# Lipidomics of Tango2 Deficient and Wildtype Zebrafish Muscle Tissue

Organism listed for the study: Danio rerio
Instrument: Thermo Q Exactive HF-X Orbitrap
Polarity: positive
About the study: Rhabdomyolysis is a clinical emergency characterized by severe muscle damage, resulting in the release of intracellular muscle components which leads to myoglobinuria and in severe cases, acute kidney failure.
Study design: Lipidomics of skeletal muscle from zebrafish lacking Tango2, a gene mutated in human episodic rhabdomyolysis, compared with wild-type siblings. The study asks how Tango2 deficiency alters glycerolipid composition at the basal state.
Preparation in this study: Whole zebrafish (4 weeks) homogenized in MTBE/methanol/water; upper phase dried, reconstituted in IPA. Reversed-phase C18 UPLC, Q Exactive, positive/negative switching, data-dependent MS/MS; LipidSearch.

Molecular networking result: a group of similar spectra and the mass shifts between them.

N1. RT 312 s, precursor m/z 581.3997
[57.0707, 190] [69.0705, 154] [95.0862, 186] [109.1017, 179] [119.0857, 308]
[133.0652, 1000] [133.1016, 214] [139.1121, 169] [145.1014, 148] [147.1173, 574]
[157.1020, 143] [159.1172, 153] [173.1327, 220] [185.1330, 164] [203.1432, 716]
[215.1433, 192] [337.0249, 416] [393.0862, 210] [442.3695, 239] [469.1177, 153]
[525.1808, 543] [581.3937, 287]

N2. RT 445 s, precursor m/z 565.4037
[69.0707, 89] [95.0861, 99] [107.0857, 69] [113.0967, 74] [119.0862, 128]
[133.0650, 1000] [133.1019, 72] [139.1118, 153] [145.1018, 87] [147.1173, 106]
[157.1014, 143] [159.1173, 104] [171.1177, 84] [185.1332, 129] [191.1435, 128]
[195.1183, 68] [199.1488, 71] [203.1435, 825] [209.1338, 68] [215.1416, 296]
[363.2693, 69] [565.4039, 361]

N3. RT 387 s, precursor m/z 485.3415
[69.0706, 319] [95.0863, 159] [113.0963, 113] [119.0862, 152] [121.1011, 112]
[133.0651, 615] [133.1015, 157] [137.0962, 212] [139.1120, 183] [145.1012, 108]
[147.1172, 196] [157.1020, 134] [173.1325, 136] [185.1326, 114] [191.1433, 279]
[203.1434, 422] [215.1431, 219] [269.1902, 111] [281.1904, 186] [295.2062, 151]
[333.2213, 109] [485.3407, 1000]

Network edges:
N2 = N3 +C6H8 (80.0622)
N1 = N2 +O (15.9960)

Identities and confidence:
N2: Putatively Canthaxanthin (Euglenanone) (C40H52O2, [M+H]+): CC(C=CC=C(C)C=CC1=C(C)C(=O)CCC1(C)C)=CC=CC=C(C)C=CC=C(C)C=CC1=C(C)C(=O)CCC1(C)C. Class: Prenol lipids.
N3: Best ion formula, uncertain: C34H45O2+.
N1: Ion C40H53O3+, likely [M+H]+ of C40H52O3; structure open. Class: Prenol lipids.
